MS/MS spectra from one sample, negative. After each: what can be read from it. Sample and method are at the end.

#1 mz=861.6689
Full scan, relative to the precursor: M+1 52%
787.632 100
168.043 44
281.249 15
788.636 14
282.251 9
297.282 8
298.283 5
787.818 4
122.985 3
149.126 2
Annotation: Lipid SM 40:1;O3 (C45H91N2O7P, [M+CH3COO]-); chains and positions are not fixed. Observed at 955 s. CE 30.
Annotated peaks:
- 787.632 C44H88N2O7P- (loss of C3H6O2)
- 281.249 C18H33O2-
- 168.043 C4H11NO4P-

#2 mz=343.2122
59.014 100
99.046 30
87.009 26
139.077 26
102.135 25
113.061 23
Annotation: Ion formula C18H31O6-; adduct and structure open. Observed at 958 s. CE 30.
Annotated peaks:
- 139.077 C8H11O2-
- 113.061 C6H9O2-
- 99.046 C5H7O2-
- 87.009 C3H3O3-
- 59.014 C2H3O2-

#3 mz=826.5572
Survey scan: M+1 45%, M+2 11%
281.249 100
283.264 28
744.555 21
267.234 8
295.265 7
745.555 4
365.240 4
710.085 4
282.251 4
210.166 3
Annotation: Not annotated. Observed at 954 s. CE 30.

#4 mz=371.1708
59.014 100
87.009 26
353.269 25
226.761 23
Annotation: Ion formula C18H27O8-; adduct and structure open. Observed at 953 s. CE 30.
Annotated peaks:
- 87.009 C3H3O3-
- 59.014 C2H3O2-

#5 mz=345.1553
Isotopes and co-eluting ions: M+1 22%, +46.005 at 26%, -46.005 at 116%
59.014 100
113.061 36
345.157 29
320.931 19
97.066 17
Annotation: Ion formula C16H25O8-; adduct and structure open. Observed at 954 s. CE 30.
Annotated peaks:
- 345.157 C16H25O8- precursor
- 113.061 C6H9O2-
- 97.066 C6H9O-
- 59.014 C2H3O2-

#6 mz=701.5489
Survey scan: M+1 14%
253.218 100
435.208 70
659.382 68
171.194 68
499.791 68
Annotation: Unknown. Observed at 953 s. CE 30.

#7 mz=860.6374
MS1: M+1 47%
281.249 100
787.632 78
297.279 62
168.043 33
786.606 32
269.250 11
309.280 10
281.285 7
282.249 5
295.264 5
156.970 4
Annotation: PC 18:1_19:0, C45H88NO8P, [M+CH3COO]-; phosphatidylcholine by its class-specific fragments. Observed at 954 s. CE 30.
Annotated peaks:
- 309.280 C20H37O2-
- 297.279 C19H37O2-
- 295.264 C19H35O2-
- 281.285 C19H37O-
- 281.249 C18H33O2-
- 168.043 C4H11NO4P-

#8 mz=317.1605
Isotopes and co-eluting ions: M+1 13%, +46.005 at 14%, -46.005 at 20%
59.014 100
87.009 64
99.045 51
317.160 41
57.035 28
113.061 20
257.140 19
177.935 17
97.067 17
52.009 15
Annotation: Ion formula C15H25O7-; adduct and structure open. Observed at 956 s. CE 30.
Annotated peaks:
- 317.160 C15H25O7- precursor
- 257.140 C13H21O5- (loss of C2H4O2)
- 113.061 C6H9O2-
- 99.045 C5H7O2-
- 97.067 C6H9O-
- 87.009 C3H3O3-
- 59.014 C2H3O2-
- 57.035 C3H5O-

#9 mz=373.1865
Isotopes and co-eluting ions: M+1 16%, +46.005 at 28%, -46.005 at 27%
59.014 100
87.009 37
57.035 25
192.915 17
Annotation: Ion formula C18H29O8-; adduct and structure open. Observed at 957 s. CE 30.
Annotated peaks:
- 87.009 C3H3O3-
- 59.014 C2H3O2-
- 57.035 C3H5O-

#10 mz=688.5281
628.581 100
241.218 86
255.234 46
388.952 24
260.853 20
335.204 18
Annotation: Not annotated. Observed at 953 s. CE 30.

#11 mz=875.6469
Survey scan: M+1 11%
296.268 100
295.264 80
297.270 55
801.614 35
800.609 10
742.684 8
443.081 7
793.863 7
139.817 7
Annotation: Unassigned. Observed at 956 s. CE 30.

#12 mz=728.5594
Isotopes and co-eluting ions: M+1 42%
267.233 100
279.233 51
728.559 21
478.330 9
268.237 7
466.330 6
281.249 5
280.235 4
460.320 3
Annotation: C41H79NO7P-; most likely C41H80NO7P as [M-H]-. No structure assigned. Class: Glycerophospholipids. Observed at 957 s. CE 30.
Annotated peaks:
- 728.559 C41H79NO7P- precursor
- 478.330 C24H49NO6P-
- 466.330 C23H49NO6P-
- 281.249 C18H33O2-
- 279.233 C18H31O2-
- 267.233 C17H31O2-

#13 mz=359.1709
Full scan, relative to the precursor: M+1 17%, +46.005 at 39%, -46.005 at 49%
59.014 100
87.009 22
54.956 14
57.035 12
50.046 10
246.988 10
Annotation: Ion formula C17H27O8-; adduct and structure open. Observed at 959 s. CE 30.
Annotated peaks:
- 87.009 C3H3O3-
- 59.014 C2H3O2-
- 57.035 C3H5O-

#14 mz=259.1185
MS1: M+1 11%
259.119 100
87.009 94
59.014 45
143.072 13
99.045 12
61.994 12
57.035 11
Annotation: Ion formula C12H19O6-; adduct and structure open. Observed at 957 s. CE 30.
Annotated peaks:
- 259.119 C12H19O6- precursor
- 143.072 C7H11O3- (loss of C5H8O3)
- 99.045 C5H7O2- (loss of C7H12O4)
- 87.009 C3H3O3- (loss of C9H16O3)
- 59.014 C2H3O2-
- 57.035 C3H5O-

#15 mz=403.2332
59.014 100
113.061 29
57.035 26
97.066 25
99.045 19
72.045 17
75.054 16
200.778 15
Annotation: Ion formula C20H35O8-; adduct and structure open. Observed at 953 s. CE 30.
Annotated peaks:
- 113.061 C6H9O2-
- 99.045 C5H7O2-
- 97.066 C6H9O-
- 59.014 C2H3O2-
- 57.035 C3H5O-

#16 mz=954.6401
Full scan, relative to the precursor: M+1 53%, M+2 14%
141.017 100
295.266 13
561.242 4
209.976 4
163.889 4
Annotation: No annotation. Observed at 956 s. CE 30.

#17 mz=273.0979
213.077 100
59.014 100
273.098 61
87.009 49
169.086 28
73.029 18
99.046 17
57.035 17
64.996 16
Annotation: Ion formula C12H17O7-; adduct and structure open. Observed at 959 s. CE 30.
Annotated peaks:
- 273.098 C12H17O7- precursor
- 213.077 C10H13O5- (loss of C2H4O2)
- 99.046 C5H7O2- (loss of C7H10O5)
- 87.009 C3H3O3- (loss of C9H14O4)
- 73.029 C3H5O2-
- 59.014 C2H3O2-
- 57.035 C3H5O-

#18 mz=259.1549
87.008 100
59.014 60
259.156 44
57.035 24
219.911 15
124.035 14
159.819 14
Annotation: Ion formula C13H23O5-; adduct and structure open. Observed at 956 s. CE 30.
Annotated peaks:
- 259.156 C13H23O5- precursor
- 87.008 C3H3O3- (loss of C10H20O2)
- 59.014 C2H3O2-
- 57.035 C3H5O-

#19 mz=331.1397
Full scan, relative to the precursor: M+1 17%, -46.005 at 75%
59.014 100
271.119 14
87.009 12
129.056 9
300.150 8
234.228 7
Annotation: Ion formula C15H23O8-; adduct and structure open. Observed at 953 s. CE 30.
Annotated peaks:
- 271.119 C13H19O6- (loss of C2H4O2)
- 129.056 C6H9O3-
- 87.009 C3H3O3-
- 59.014 C2H3O2-

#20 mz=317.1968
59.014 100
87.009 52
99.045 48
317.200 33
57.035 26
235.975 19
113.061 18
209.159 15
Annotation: Ion formula C16H29O6-; adduct and structure open. Observed at 958 s. CE 30.
Annotated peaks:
- 317.200 C16H29O6- precursor
- 113.061 C6H9O2-
- 99.045 C5H7O2-
- 87.009 C3H3O3-
- 59.014 C2H3O2-
- 57.035 C3H5O-

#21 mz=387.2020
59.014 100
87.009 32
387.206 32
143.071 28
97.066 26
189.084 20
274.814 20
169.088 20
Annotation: Ion formula C19H31O8-; adduct and structure open. Observed at 956 s. CE 30.
Annotated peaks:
- 387.206 C19H31O8- precursor
- 169.088 C9H13O3-
- 143.071 C7H11O3-
- 97.066 C6H9O-
- 87.009 C3H3O3-
- 59.014 C2H3O2-

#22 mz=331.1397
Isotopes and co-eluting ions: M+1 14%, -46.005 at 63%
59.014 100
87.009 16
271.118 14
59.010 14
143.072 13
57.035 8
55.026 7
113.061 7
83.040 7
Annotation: Best ion formula, uncertain: C15H23O8-. Observed at 959 s. CE 30.
Annotated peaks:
- 271.118 C13H19O6- (loss of C2H4O2)
- 143.072 C7H11O3- (loss of C8H12O5)
- 113.061 C6H9O2-
- 87.009 C3H3O3-
- 59.014 C2H3O2-
- 57.035 C3H5O-

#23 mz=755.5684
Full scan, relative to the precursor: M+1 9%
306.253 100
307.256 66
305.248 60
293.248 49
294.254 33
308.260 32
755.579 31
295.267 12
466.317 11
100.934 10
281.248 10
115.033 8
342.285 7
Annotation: Unknown. Observed at 954 s. CE 30.

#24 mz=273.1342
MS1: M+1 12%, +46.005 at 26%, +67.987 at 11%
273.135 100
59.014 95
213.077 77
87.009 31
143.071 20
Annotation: Ion formula C13H21O6-; adduct and structure open. Observed at 957 s. CE 30.
Annotated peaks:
- 273.135 C13H21O6- precursor
- 213.077 C10H13O5- (loss of C3H8O)
- 143.071 C7H11O3- (loss of C6H10O3)
- 87.009 C3H3O3- (loss of C10H18O3)
- 59.014 C2H3O2-

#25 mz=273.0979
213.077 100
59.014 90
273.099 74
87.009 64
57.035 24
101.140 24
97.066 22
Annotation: Ion formula C12H17O7-; adduct and structure open. Observed at 953 s. CE 30.
Annotated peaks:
- 273.099 C12H17O7- precursor
- 213.077 C10H13O5- (loss of C2H4O2)
- 97.066 C6H9O- (loss of C6H8O6)
- 87.009 C3H3O3- (loss of C9H14O4)
- 59.014 C2H3O2-
- 57.035 C3H5O-

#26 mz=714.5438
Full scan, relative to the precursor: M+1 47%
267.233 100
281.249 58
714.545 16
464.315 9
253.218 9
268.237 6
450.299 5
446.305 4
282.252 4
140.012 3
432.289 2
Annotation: C40H77NO7P-; most likely C40H78NO7P as [M-H]-. No structure assigned. Class: Glycerophospholipids. Observed at 957 s. CE 30.
Annotated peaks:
- 714.545 C40H77NO7P- precursor
- 464.315 C23H47NO6P-
- 450.299 C22H45NO6P-
- 446.305 C23H45NO5P-
- 281.249 C18H33O2-
- 267.233 C17H31O2-
- 253.218 C16H29O2-

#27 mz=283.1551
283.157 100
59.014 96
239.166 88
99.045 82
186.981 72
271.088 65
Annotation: Ion formula C15H23O5-; adduct and structure open. Observed at 956 s. CE 30.
Annotated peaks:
- 283.157 C15H23O5- precursor
- 239.166 C14H23O3- (loss of CO2)
- 99.045 C5H7O2- (loss of C10H16O3)
- 59.014 C2H3O2-

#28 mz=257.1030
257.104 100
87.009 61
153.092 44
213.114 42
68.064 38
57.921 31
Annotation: Ion formula C12H17O6-; adduct and structure open. Observed at 956 s. CE 30.
Chance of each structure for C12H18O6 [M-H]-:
- 2,6-diacetyl-3-methylheptanedioic acid, CC(=O)C(CCC(C)C(C(C)=O)C(=O)O)C(=O)O 18%
- 2,7-diacetyloctanedioic acid, CC(=O)C(CCCCC(C(C)=O)C(=O)O)C(=O)O 3%
- other 79%
Annotated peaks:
- 257.104 C12H17O6- precursor
- 213.114 C11H17O4- (loss of CO2)
- 153.092 C9H13O2- (loss of C3H4O4)
- 87.009 C3H3O3- (loss of C9H14O3)

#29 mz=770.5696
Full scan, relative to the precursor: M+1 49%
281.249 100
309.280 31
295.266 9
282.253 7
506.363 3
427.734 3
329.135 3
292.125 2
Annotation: C43H81NO8P-; most likely C43H82NO8P as [M-H]-. No structure assigned. Class: Glycerophospholipids. Observed at 953 s. CE 30.
Annotated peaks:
- 309.280 C20H37O2-
- 281.249 C18H33O2-

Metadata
Source: Caenorhabditis elegans
Instrument: Thermo Orbitrap ID-X Tribrid
Method: negative mode lipidomics, C18
Genotype: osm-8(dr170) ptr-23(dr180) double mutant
Medium: NGM plates with OP50, 51 mM NaCl
Material: whole worms (day 1 adults)
Time: day 1 adult
This injection: sample source: C.Elegans tissue
Data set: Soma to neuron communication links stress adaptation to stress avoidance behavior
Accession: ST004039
